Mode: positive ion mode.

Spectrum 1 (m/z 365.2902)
[81.0704, 0.036];
[83.0862, 0.021];
[85.1019, 0.219] = C6H13+;
[85.1065, 0.038];
[87.0446, 0.035];
[89.0603, 1.000] = C4H9O2+;
[93.0705, 0.027];
[95.0858, 0.023];
[105.0703, 0.048] = C8H9+;
[107.0859, 0.029];
[109.0650, 0.024];
[131.0859, 0.027];
[133.0862, 0.423] = C6H13O3+;
[151.0969, 0.027];
[159.1170, 0.034];
[175.1114, 0.023];
[177.1124, 0.053] = C8H17O4+;
[195.1228, 0.023];
[239.1491, 0.068] = C10H23O6+;
[265.1411, 0.046];
[309.2810, 0.031];
[329.2109, 0.022];
[333.2034, 0.029]
-> C19H41O6+; most likely C19H40O6 as [M+H]+. No structure assigned. Likely class: Organooxygen compounds. Elutes at 5.6 min.
Possible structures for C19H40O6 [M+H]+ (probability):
- 0.26 3,6,9,12,15-Pentaoxatetracosan-1-ol, CCCCCCCCCOCCOCCOCCOCCOCCO
- 0.06 CCCCCC(C)CCOCCOCCOCCOCCOCCO
- 0.04 CCCCCCC(C)COCCOCCOCCOCCOCCO
- 0.04 CC(C)CCCCCCOCCOCCOCCOCCOCCO
- 0.03 CCC(C)CCCCCOCCOCCOCCOCCOCCO
- 0.57 other

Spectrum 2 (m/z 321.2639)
[85.1019, 0.192] = C6H13+;
[89.0604, 1.000];
[107.0708, 0.041] = C4H11O3+;
[133.0862, 0.314];
[151.0967, 0.048] = C6H15O4+;
[177.1126, 0.054];
[195.1230, 0.153] = C8H19O5+;
[289.2272, 0.038];
[321.2628, 0.081] = C17H37O5+ precursor
-> Ion formula C17H37O5+; adduct and structure open. Likely class: Organooxygen compounds. Elutes at 5.7 min.

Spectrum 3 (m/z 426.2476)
[85.0655, 0.115] = C5H9O+;
[91.0549, 0.034];
[93.0705, 0.238] = C7H9+;
[105.0705, 0.066] = C8H9+;
[107.0861, 0.072] = C8H11+;
[109.1018, 0.031];
[119.0859, 0.032];
[121.0653, 0.031];
[131.0498, 0.032];
[133.1014, 0.482] = C10H13+;
[139.0756, 0.044] = C8H11O2+;
[149.0599, 0.073] = C9H9O2+;
[151.1118, 0.218] = C10H15O+;
[159.0444, 0.075] = C10H7O2+;
[163.0752, 0.234] = C10H11O2+;
[167.0705, 0.027];
[177.0549, 0.142] = C10H9O3+;
[191.0705, 1.000] = C11H11O3+;
[195.0654, 0.159] = C10H11O4+;
[209.0811, 0.268] = C11H13O4+;
[223.0963, 0.088] = C12H15O4+;
[227.0916, 0.221] = C11H15O5+;
[241.1078, 0.066] = C12H17O5+;
[359.1879, 0.030];
[377.1953, 0.151];
[391.2116, 0.039];
[395.2076, 0.045] = C21H31O7+ loss of CH5N;
[409.2232, 0.137] = C22H33O7+ loss of NH3
-> C22H36NO7+; most likely C22H32O7 as [M+NH4]+. No structure assigned. Likely class: Prenol lipids. Elutes at 5.8 min.

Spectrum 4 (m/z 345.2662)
[81.0709, 0.267] = C6H9+;
[85.1018, 0.532] = C6H13+;
[93.0706, 0.327] = C7H9+;
[95.0861, 0.611] = C7H11+;
[97.1019, 0.132] = C7H13+;
[99.0815, 0.137] = C6H11O+;
[105.0707, 0.176] = C8H9+;
[107.0858, 0.307] = C8H11+;
[109.1020, 0.212] = C8H13+;
[113.0965, 0.554] = C7H13O+;
[119.0862, 0.157] = C9H11+;
[121.1016, 0.578] = C9H13+;
[131.0861, 0.189] = C10H11+;
[133.1023, 0.198] = C10H13+;
[139.1119, 0.500] = C9H15O+;
[147.1176, 0.261] = C11H15+;
[149.0966, 0.310] = C10H13O+;
[155.1073, 0.166] = C9H15O2+;
[157.1228, 0.134] = C9H17O2+;
[165.1274, 0.326] = C11H17O+;
[167.1075, 0.218] = C10H15O2+;
[183.1388, 0.161] = C11H19O2+;
[185.1183, 0.269];
[217.1441, 0.146];
[259.2069, 0.166] = C18H27O+ loss of C4H8NO;
[277.2162, 1.000] = C18H29O2+ loss of C4H6N;
[295.2266, 0.298];
[309.2416, 0.512]
-> The ion is best explained as C22H35NO2+. Elutes at 5.8 min.

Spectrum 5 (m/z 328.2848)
[79.0549, 0.113] = C6H7+;
[81.0706, 0.452] = C6H9+;
[83.0864, 0.111] = C6H11+;
[93.0706, 0.130] = C7H9+;
[95.0862, 0.775] = C7H11+;
[104.0712, 0.316] = C4H10NO2+;
[107.0860, 0.136] = C8H11+;
[109.1016, 0.219] = C8H13+;
[111.1172, 0.227] = C8H15+;
[121.1015, 0.337] = C9H13+;
[123.0808, 0.386] = C8H11O+;
[123.1172, 0.226] = C9H15+;
[133.1017, 0.137] = C10H13+;
[135.1172, 0.155] = C10H15+;
[139.1119, 0.159] = C9H15O+;
[140.1070, 0.323] = C8H14NO+;
[141.0912, 0.108] = C8H13O2+;
[141.1275, 0.467] = C9H17O+;
[153.1279, 0.225] = C10H17O+;
[156.1388, 0.148] = C9H18NO+;
[170.1174, 0.251] = C9H16NO2+;
[172.1336, 1.000] = C9H18NO2+;
[183.1375, 0.246];
[187.1335, 0.161] = C10H19O3+;
[233.2263, 0.110] = C17H29+ loss of C2H9NO3;
[261.2220, 0.204] = C18H29O+ loss of CH9NO2;
[279.2323, 0.980] = C18H31O2+ loss of CH7NO;
[296.2585, 0.715] = C18H34NO2+ loss of CH4O
-> Ion formula C19H38NO3+; adduct and structure open. Elutes at 5.9 min.

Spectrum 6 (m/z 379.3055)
[83.0863, 0.037] = C6H11+;
[85.1019, 0.244] = C6H13+;
[87.0446, 0.022] = C4H7O2+;
[89.0604, 1.000] = C4H9O2+;
[133.0862, 0.415] = C6H13O3+;
[151.0968, 0.028] = C6H15O4+;
[177.1124, 0.058] = C8H17O4+;
[229.2165, 0.025];
[239.1493, 0.083] = C10H23O6+;
[379.3056, 0.029] = C20H43O6+ precursor
-> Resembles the [M+H]+ spectrum of Laureth-5 (CCCCCCCCCCCCOCCOCCOCCOCCOCCO, m/z 407.3367); the precursor differs by -C2H4. Likely C20H42O6, observed as [M+H]+. Suggests C2H4 fewer (chain two carbons shorter). The formula is firmer than the structure. Elutes at 6.1 min.

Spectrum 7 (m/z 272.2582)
[81.0705, 0.146] = C6H9+;
[82.0902, 0.041];
[83.0858, 0.043] = C6H11+;
[85.1019, 0.174] = C6H13+;
[89.0603, 0.048];
[93.0398, 0.047];
[95.0861, 0.297] = C7H11+;
[109.1017, 0.142] = C8H13+;
[121.0655, 0.075];
[122.0685, 0.130];
[123.1168, 0.058] = C9H15+;
[176.1258, 0.052];
[184.8094, 0.051];
[211.2059, 0.090] = C14H27O+ loss of C2H7NO;
[230.1424, 0.073];
[230.2483, 0.079];
[254.2483, 0.619] = C16H32NO+ loss of H2O;
[255.2320, 1.000] = C16H31O2+ loss of NH3;
[272.2586, 0.869] = C16H34NO2+ precursor
-> Formula C16H33NO2, ion [M+H]+. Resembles Myristoyl Ethanolamide (C(CO)NC(=O)CCCCCCCCCCCCC) but not peak for peak; possibly an isomer. Lipid shorthand: NAE 14:0. The spectrum does not place double bonds or branches. Belongs to Organonitrogen compounds. Elutes at 6.3 min.

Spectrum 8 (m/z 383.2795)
[89.0604, 0.608];
[91.0548, 0.034];
[93.0706, 0.128] = C7H9+;
[95.0498, 0.038];
[119.0496, 0.028];
[121.0651, 1.000] = C8H9O+;
[133.0862, 0.330];
[147.0805, 0.093] = C10H11O+;
[149.0965, 0.023];
[165.0912, 0.561] = C10H13O2+;
[177.1127, 0.054];
[183.1021, 0.046] = C10H15O3+;
[209.1172, 0.160] = C12H17O3+;
[227.1280, 0.037];
[233.1913, 0.091] = C16H25O+;
[271.1543, 0.704] = C14H23O5+;
[277.2169, 0.059] = C18H29O2+
-> Ion formula C22H39O5+; adduct and structure open. Likely class: Benzene and substituted derivatives. Elutes at 6.3 min.

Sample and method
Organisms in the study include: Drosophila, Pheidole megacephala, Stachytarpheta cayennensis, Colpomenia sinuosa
Instrument: Q Exactive
Run details: material: seawater dissolved organic matter; extract: methanol (100%); method: C18 reverse phase, positive mode, Q Exactive; latitude and longitude as deposited: 21.62 N, 158.01 W
Study: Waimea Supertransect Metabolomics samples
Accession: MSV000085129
